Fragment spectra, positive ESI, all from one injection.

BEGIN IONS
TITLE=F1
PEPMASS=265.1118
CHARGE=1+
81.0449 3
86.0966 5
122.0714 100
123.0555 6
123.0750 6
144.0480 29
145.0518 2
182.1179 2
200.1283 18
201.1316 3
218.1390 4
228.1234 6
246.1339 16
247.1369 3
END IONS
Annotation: The ion is C12H17N4OS+. Retention 0.3 min.

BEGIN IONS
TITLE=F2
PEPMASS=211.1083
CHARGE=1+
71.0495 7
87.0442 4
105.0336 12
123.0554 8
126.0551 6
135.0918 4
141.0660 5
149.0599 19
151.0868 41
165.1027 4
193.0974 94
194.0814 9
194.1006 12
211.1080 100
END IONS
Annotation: C10H15N2O3+; most likely C10H14N2O3 as [M+H]+. No structure assigned. Retention 0.4 min.
Chance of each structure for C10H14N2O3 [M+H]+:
0.09 3-[2-(oxolan-2-yl)-1H-imidazol-5-yl]propanoic acid, O=C(O)CCc1cnc(C2CCCO2)[nH]1
0.03 CC(=O)CCn1cnc(CCC(=O)O)c1 (in silico)
0.88 not listed

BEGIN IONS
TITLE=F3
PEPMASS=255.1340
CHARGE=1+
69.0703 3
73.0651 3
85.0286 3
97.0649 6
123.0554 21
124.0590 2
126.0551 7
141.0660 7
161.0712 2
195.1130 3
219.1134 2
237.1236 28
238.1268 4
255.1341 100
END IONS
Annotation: The ion is C12H19N2O4+. Retention 0.4 min.

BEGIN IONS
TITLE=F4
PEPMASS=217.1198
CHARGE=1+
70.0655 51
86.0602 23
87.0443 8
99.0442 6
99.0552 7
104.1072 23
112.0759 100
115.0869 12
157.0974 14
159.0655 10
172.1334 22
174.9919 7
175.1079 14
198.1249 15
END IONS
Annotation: Neutral formula C9H16N2O4 ([M+H]+); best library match 2,5-Bis(acetylamino)pentanoic acid, SMILES CC(=O)NCCCC(NC(C)=O)C(=O)O. Retention 0.4 min.

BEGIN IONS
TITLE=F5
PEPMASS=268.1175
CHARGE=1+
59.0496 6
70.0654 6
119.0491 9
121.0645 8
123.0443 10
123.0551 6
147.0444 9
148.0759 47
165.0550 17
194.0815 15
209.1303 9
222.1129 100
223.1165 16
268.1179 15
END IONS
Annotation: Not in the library, but it fragments like a known compound (CC(NC(Cc1ccc(O)cc1)C(=O)O)C(=O)O) offset by +14.0157 = +CH2. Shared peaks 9, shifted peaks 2. Ion C13H18NO5+, neutral C13H17NO5. Probably one more CH2 (methylated form or homolog); the site is not known. Treat the relationship as a lead only. Retention 0.6 min.

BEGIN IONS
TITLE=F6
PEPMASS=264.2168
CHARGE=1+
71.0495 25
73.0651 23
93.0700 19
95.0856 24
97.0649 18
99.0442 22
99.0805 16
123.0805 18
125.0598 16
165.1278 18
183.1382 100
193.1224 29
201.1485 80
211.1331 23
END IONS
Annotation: The ion is C13H30NO4+. Retention 1.7 min.

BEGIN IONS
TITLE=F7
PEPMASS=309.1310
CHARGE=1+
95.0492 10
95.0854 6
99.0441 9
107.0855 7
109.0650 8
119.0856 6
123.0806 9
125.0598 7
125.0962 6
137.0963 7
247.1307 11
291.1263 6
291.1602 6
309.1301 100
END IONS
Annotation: C14H22NaO6+; most likely C14H22O6 as [M+Na]+. No structure assigned. Retention 1.9 min.

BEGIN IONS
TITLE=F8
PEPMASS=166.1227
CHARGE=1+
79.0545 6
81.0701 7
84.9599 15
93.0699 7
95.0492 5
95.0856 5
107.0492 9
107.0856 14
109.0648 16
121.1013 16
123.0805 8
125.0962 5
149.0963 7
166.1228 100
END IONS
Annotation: The ion is C10H16NO+. Retention 1.9 min.

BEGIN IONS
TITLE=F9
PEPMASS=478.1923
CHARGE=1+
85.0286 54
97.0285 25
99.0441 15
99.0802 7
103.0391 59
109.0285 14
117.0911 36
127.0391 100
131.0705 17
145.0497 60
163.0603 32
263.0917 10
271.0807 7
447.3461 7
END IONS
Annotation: C20H32NO12+; most likely C20H28O12 as [M+NH4]+. No structure assigned. Retention 2.0 min.

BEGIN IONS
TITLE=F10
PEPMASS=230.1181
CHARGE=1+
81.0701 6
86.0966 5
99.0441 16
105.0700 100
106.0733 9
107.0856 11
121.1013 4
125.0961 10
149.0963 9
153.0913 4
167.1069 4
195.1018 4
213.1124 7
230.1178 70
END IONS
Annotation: The ion is C14H16NO2+. Retention 2.0 min.

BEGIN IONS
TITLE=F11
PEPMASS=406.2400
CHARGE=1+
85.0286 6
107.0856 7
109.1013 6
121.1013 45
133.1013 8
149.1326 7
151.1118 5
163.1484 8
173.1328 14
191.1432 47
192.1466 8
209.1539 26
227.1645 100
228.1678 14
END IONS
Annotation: C19H36NO8+; most likely C19H32O8 as [M+NH4]+. No structure assigned. Retention 2.0 min.

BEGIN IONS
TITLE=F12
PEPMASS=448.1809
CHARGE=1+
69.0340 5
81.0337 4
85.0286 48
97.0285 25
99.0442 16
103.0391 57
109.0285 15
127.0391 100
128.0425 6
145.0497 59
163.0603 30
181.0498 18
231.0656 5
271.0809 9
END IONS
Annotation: C19H30NO11+; most likely C19H26O11 as [M+NH4]+. No structure assigned. Likely class: Saccharolipids. Retention 2.0 min.
Chance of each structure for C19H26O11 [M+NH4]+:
0.11 COc1ccc(OC2OC(COC(=O)CC(C)(O)CC(=O)O)C(O)C(O)C2O)cc1 (in silico)
0.89 not listed

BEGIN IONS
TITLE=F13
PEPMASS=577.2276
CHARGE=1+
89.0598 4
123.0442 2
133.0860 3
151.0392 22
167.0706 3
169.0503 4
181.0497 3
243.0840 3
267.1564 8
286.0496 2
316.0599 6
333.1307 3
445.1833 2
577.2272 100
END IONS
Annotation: C27H38NaO12+; most likely C27H38O12 as [M+Na]+. No structure assigned. Retention 2.2 min.
Chance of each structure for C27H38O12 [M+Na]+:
0.33 Ssioriside, COc1cc(CC(CO)C(COC2OCC(O)C(O)C2O)Cc2cc(OC)c(O)c(OC)c2)cc(OC)c1O
0.67 not listed

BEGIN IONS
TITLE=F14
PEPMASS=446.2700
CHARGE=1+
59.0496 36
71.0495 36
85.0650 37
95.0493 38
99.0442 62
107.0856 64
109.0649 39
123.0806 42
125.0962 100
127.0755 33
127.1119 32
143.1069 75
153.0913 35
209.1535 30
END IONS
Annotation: C22H40NO8+; most likely C22H36O8 as [M+NH4]+. No structure assigned. Retention 2.6 min.
Chance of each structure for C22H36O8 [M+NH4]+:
0.11 CC1(C)OCC(C2OC(C)(C)OC2C=CC2OC(C)(C)OC2C2COC(C)(C)O2)O1
0.03 CCOC(=O)CC1OC2CC3OC4COC(C)(C)OC4CCC3OC2(C)CC1(C)O
0.86 not listed

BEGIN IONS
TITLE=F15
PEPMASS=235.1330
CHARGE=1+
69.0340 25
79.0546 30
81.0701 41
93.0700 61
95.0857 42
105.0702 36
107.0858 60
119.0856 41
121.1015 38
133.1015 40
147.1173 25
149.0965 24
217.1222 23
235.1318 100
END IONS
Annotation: C14H19O3+; most likely C14H18O3 as [M+H]+. No structure assigned. Retention 2.8 min.

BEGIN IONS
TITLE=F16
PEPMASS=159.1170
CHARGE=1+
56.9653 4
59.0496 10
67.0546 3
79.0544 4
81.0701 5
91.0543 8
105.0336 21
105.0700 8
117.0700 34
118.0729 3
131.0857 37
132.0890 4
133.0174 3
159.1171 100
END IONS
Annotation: The ion is C12H15+. Retention 2.9 min.

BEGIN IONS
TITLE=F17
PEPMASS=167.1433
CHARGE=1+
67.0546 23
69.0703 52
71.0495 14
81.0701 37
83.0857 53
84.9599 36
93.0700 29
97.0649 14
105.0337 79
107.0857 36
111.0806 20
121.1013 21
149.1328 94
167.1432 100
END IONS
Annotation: The ion is C11H19O+. Retention 2.9 min.

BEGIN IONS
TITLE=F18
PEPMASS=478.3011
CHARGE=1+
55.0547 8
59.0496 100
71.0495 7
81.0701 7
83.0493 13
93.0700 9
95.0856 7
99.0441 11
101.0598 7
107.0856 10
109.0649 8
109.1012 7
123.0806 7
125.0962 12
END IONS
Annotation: The ion is C23H44NO9+. This ion alone may not settle the call. Retention 3.1 min.

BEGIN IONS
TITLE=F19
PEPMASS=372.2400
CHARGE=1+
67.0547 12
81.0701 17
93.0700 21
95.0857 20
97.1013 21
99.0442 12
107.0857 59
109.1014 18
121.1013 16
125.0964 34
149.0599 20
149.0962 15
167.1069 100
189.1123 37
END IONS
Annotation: C19H34NO6+; most likely C19H30O6 as [M+NH4]+. No structure assigned. Retention 3.3 min.

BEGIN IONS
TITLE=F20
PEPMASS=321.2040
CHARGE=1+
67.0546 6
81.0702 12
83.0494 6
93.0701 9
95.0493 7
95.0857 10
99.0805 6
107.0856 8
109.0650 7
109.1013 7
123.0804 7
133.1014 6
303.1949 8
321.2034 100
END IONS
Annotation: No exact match. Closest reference: FA 18:3;O2 ([M+H-H2O]+ 293.2111), shifted by +27.9949 (+CO). 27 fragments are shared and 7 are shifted. That gives C19H29O4+. Treat the relationship as a lead only. Retention 3.4 min.

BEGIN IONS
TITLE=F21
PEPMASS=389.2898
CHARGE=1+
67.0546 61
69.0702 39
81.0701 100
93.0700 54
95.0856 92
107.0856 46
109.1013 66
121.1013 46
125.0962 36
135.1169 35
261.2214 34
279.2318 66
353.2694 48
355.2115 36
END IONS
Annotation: C21H41O6+; most likely C21H40O6 as [M+H]+. No structure assigned. Retention 3.5 min.

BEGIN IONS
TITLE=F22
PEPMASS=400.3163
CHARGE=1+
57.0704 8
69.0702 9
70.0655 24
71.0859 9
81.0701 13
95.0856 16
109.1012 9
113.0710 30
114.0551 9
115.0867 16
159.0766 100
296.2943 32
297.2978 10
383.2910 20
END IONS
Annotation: C21H42N3O4+; most likely C21H41N3O4 as [M+H]+. No structure assigned. Likely class: Carboxylic acids and derivatives. Retention 4.0 min.

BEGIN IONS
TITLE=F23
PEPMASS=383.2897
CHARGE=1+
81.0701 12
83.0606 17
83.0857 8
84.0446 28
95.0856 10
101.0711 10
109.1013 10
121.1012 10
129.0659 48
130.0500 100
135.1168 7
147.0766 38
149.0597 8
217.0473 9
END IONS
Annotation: The ion is C21H39N2O4+. Co-elutes with F22, which gives this ion as a fragment: possibly formed in the source. Retention 4.0 min.

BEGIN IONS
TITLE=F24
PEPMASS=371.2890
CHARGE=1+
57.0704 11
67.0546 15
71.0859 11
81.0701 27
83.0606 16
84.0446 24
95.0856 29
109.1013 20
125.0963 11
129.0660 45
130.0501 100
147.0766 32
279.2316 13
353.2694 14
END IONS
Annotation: C20H39N2O4+; most likely C20H38N2O4 as [M+H]+. No structure assigned. Likely class: Carboxylic acids and derivatives. Retention 4.1 min.

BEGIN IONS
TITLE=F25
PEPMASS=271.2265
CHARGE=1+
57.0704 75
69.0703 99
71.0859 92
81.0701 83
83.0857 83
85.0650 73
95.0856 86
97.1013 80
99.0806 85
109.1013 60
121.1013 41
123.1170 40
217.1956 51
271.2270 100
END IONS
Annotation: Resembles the [M+H]+ spectrum of FA 14:1 (m/z 227.2006); the precursor differs by +C2H4O. (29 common, 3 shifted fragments) Ion C16H31O3+, neutral C16H30O3. The scaffold is a hypothesis. Retention 4.1 min.

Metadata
Organism: Homo sapiens
Acquired on: Q Exactive
Material: arm skin swab
Method: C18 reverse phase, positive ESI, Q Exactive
Extract: ethanol-water (9:1)
Time: day 7
